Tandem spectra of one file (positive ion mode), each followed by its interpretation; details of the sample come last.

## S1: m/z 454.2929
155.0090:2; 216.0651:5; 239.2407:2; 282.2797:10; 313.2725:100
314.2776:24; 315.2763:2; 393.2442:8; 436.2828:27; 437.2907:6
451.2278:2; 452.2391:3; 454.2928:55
lysophosphatidylethanolamine; LPE 16:0; C21H44NO7P; [M+H]+. It comes off at 348 s.

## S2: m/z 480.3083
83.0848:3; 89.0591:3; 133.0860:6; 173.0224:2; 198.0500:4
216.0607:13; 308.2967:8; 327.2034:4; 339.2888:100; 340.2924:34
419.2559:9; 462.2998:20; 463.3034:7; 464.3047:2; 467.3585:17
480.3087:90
Assigned ions: 462.2998 C23H45NO6P+, 339.2888 C21H39O3+. Fragments are those of a lysophosphatidylethanolamine. Mass fits LPE 18:1, C23H46NO7P, as [M+H]+. It comes off at 354 s.

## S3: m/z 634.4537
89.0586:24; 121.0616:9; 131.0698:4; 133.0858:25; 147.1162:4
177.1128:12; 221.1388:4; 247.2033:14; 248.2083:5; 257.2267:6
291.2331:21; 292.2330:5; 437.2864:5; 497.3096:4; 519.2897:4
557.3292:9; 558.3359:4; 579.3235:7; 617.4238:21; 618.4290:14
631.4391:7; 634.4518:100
[M+NH4]+ of C33H60O10: Nonoxynol-9, CCCCCCCCCc1ccc(OCCOCCOCCOCCOCCOCCOCCOCCOCCO)cc1, or an isomer much like it. Estimated probability 0.93. It comes off at 382 s.
Structure candidates for C33H60O10 [M+NH4]+, most likely first: Nonoxynol-9, CCCCCCCCCc1ccc(OCCOCCOCCOCCOCCOCCOCCOCCOCCO)cc1 (0.42); CCCCCCC(C)(C)c1ccc(OCCOCCOCCOCCOCCOCCOCCOCCOCCO)cc1 (0.08); CCC(C)CC(C)(CC)c1ccc(OCCOCCOCCOCCOCCOCCOCCOCCOCCO)cc1 (0.04); something else (0.46)

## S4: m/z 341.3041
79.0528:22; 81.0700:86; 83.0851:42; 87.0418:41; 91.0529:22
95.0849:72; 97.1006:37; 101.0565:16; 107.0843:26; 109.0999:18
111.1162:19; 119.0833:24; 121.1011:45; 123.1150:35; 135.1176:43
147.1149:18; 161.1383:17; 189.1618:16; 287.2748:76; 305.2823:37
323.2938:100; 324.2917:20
Assigned ions: 323.2938 C21H39O2+, 95.0849 C7H11+, 81.0700 C6H9+. C21H41O3+; most likely C21H40O3 as [M+H]+. No structure assigned. Estimated probability 0.94. It comes off at 400 s.
Structure candidates for C21H40O3 [M+H]+, most likely first: henicosa-12,15-diene-1,2,4-triol, CCCCCC=CCC=CCCCCCCCC(O)CC(O)CO (0.27); henicosa-12,15-diene-1,2,3-triol, CCCCCC=CCC=CCCCCCCCCC(O)C(O)CO (0.05); something else (0.68)

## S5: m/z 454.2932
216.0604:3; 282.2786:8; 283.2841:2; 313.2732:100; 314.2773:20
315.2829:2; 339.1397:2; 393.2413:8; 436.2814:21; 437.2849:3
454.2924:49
Fragments are those of a lysophosphatidylethanolamine. Mass fits LPE 16:0, C21H44NO7P, as [M+H]+. Branching and the place of the chain on the backbone are not determined. It comes off at 347 s.

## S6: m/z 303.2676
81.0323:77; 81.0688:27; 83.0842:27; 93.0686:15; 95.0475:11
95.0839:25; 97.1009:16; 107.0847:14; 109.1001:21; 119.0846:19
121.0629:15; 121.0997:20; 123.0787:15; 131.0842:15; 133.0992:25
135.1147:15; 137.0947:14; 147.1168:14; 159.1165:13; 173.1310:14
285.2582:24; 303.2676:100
Composition C21H35O+; not identified further. Estimated probability 1.00. It comes off at 438 s.
Structure candidates for C21H34O [M+H]+, most likely first: 2-[(8Z,11Z)-heptadeca-8,11-dienyl]furan, CCCCCC=CCC=CCCCCCCCc1ccco1 (0.11); something else (0.89)

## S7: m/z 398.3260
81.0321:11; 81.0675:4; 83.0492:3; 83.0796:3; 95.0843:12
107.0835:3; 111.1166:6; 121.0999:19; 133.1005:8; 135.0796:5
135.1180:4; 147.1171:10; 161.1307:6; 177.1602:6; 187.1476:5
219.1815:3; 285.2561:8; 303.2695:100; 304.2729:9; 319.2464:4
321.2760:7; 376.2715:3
C23H44NO4+; most likely C23H40O4 as [M+NH4]+. No structure assigned. Estimated probability 0.99. It comes off at 439 s.

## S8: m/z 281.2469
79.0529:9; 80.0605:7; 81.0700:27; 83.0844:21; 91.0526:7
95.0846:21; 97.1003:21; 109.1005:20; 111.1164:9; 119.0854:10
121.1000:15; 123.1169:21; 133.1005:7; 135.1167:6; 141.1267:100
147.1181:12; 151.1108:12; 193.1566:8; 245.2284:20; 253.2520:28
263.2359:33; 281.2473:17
Main product ions: 263.2359 C18H31O+, 253.2520 C17H33O+, 141.1267 C9H17O+, 123.1169 C9H15+, 95.0846 C7H11+, 81.0700 C6H9+. Composition C18H33O2+; not identified further. Estimated probability 1.00. It comes off at 399 s.

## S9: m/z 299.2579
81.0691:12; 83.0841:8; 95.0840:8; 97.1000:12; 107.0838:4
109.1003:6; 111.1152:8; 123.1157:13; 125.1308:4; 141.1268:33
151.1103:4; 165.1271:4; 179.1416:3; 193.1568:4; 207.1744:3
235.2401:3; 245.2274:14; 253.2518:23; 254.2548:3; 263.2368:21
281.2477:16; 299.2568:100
Main product ions: 281.2477 C18H33O2+, 263.2368 C18H31O+, 253.2518 C17H33O+, 245.2274 C18H29+, 141.1268 C9H17O+, 123.1157 C9H15+. Composition C18H35O3+; not identified further. Estimated probability 1.00. It comes off at 396 s.

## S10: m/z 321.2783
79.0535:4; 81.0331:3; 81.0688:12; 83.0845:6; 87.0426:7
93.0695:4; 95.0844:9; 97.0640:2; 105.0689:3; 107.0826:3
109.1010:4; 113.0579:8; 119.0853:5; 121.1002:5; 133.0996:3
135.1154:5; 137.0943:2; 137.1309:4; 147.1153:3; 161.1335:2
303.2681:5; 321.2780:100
Composition C21H37O2+; not identified further. Estimated probability 1.00. It comes off at 407 s.

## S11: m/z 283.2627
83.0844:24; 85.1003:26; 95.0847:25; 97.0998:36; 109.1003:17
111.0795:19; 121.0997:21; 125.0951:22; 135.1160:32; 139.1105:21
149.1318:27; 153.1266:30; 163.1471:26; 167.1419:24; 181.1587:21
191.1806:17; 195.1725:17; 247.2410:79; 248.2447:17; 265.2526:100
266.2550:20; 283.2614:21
Composition C18H35O2+; not identified further. Estimated probability 1.00. It comes off at 386 s.

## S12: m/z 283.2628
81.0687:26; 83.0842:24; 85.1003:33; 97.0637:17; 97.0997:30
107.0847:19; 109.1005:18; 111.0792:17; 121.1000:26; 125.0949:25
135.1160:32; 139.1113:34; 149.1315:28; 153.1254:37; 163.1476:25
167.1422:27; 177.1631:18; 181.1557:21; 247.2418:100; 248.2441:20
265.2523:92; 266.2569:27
Composition C18H35O2+; not identified further. Estimated probability 1.00. It comes off at 385 s.

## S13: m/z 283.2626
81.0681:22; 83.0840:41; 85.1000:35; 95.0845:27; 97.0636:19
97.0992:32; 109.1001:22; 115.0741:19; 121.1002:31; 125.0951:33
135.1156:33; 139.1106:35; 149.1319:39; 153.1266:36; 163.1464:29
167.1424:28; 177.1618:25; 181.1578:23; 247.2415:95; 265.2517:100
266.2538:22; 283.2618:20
Composition C18H35O2+; not identified further. Estimated probability 1.00. It comes off at 388 s.

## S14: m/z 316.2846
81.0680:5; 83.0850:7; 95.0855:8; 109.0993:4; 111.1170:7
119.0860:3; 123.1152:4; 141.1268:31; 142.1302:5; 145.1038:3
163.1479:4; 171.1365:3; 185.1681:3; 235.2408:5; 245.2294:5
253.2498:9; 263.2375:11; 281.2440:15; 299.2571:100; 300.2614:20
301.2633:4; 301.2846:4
C18H38NO3+; most likely C18H34O3 as [M+NH4]+. No structure assigned. Estimated probability 0.96. It comes off at 396 s.
Structure candidates for C18H34O3 [M+NH4]+, most likely first: 10-Oxooctadecanoic acid, CCCCCCCCC(=O)CCCCCCCCC(=O)O (0.28); FA 18:1+1O, CCCCCCCCC1OC1CCCCCCCC(=O)O (0.05); something else (0.67)

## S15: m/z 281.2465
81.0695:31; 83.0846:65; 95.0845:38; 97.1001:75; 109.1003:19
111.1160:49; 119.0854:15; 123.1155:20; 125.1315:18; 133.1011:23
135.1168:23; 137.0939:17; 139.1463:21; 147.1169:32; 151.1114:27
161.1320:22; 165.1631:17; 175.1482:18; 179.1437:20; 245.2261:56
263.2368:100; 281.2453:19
Assigned ions: 263.2368 C18H31O+, 245.2261 C18H29+, 111.1160 C8H15+, 97.1001 C7H13+, 95.0845 C7H11+, 83.0846 C6H11+. Composition C18H33O2+; not identified further. Estimated probability 1.00. It comes off at 437 s.

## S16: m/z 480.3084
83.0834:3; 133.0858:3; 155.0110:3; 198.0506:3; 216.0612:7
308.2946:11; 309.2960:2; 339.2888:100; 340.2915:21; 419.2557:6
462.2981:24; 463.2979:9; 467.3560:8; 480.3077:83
Fragments are those of a lysophosphatidylethanolamine. Mass fits LPE 18:1, C23H46NO7P, as [M+H]+. The chain is known only by its carbons and double bonds. It comes off at 355 s.

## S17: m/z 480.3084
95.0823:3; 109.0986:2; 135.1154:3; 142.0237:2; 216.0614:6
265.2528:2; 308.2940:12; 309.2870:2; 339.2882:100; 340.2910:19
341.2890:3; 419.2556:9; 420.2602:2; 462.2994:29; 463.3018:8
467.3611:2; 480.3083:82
lysophosphatidylethanolamine; LPE 18:1; C23H46NO7P; [M+H]+. It comes off at 356 s.

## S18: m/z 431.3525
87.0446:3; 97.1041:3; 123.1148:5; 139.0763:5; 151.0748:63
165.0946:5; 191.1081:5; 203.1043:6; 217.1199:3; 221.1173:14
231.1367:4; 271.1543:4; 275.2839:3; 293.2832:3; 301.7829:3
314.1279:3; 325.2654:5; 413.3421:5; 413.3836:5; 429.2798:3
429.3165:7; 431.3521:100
Main product ions: 413.3421 C28H45O2+, 231.1367 C15H19O2+, 221.1173 C13H17O3+, 151.0748 C9H11O2+. Composition C28H47O3+; not identified further. Estimated probability 0.90. It comes off at 404 s.

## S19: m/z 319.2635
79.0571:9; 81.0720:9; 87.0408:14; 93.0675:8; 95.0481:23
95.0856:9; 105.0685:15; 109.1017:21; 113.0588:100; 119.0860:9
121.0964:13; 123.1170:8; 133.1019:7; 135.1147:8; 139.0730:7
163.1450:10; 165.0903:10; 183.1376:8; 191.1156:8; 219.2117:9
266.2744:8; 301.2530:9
Fragment formulas: 301.2530 C21H33O+, 165.0903 C10H13O2+, 119.0860 C9H11+, 113.0588 C6H9O2+, 109.1017 C8H13+, 95.0481 C6H7O+. Composition C21H35O2+; not identified further. Estimated probability 0.99. It comes off at 394 s.
Structure candidates for C21H34O2 [M+H]+, most likely first: 3alpha-hydroxy-5alpha-pregnan-20-one, CC(=O)C1CCC2C3CCC4CC(O)CCC4(C)C3CCC12C (0.32); CC(=O)OC1CCC2C3CCC4CCCCC4(C)C3CCC12C (0.07); CC1(O)C=CC2(C)C3CCC4(C)C(O)CCC4C3CCC2(C)C1 (0.04); something else (0.57)

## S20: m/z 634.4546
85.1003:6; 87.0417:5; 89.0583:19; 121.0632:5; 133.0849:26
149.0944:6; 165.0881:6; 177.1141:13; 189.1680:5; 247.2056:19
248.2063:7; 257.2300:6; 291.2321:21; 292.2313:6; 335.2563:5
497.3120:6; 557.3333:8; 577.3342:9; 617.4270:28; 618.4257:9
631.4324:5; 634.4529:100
Composition C33H64NO10+; not identified further. Class: Phenol ethers. Estimated probability 0.98. It comes off at 384 s.

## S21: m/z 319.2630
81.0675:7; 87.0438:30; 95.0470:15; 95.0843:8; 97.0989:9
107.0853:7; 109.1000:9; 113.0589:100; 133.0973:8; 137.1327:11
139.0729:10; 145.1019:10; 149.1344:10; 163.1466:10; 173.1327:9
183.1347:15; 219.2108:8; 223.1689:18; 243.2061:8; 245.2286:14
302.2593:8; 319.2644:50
Main product ions: 223.1689 C14H23O2+, 137.1327 C10H17+, 113.0589 C6H9O2+, 87.0438 C4H7O2+. Composition C21H35O2+; not identified further. Estimated probability 1.00. It comes off at 394 s.

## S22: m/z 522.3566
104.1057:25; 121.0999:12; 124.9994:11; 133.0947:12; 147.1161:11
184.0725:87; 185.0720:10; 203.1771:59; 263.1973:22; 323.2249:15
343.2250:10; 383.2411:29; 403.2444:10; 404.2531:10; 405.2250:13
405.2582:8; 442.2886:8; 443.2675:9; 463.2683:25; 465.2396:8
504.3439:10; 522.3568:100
Assigned ions: 184.0725 C5H15NO4P+, 147.1161 C11H15+, 104.1057 C5H14NO+. lysophosphatidylcholine; LPC 18:1; C26H52NO7P; [M+H]+. It comes off at 358 s.

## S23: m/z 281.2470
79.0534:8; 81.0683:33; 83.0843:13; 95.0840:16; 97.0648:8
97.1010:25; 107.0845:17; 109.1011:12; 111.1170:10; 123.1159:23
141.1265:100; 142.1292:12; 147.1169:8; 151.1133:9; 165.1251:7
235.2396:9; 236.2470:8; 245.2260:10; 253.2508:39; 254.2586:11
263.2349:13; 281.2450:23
Peaks explained: 253.2508 C17H33O+, 141.1265 C9H17O+, 123.1159 C9H15+, 97.1010 C7H13+. Composition C18H33O2+; not identified further. Estimated probability 1.00. It comes off at 397 s.

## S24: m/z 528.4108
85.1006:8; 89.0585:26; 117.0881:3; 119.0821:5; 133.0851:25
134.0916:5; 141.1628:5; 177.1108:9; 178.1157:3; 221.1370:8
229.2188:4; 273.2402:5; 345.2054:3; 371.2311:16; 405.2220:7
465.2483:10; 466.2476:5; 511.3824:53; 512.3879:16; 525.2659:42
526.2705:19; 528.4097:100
Main product ions: 511.3824 C26H55O9+, 221.1370 C10H21O5+, 133.0851 C6H13O3+, 89.0585 C4H9O2+. C26H58NO9+; most likely C26H54O9 as [M+NH4]+. No structure assigned. Estimated probability 0.99. It comes off at 354 s.
Structure candidates for C26H54O9 [M+NH4]+, most likely first: CCCCCCCCCCOCCOCCOCCOCCOCCOCCOCCOCCO (0.45); CC(C)CCCCCCCOCCOCCOCCOCCOCCOCCOCCOCCO (0.05); CCCCCC(CCC)COCCOCCOCCOCCOCCOCCOCCOCCO (0.04); something else (0.46)

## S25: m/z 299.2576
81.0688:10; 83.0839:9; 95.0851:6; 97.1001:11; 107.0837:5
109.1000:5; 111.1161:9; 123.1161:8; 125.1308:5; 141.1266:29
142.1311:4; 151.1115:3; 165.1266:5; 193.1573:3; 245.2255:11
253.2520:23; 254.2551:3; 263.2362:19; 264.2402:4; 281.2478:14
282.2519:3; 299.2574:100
Composition C18H35O3+; not identified further. Estimated probability 1.00. It comes off at 397 s.

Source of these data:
Sample origin: Homo sapiens
Instrument: maXis
Study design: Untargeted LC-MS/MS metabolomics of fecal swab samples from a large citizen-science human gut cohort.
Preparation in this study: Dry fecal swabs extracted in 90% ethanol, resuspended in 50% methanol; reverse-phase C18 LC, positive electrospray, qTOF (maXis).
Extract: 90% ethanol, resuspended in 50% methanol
Clinical group: healthy
Material: feces
Study: AmericanGut3K dataset
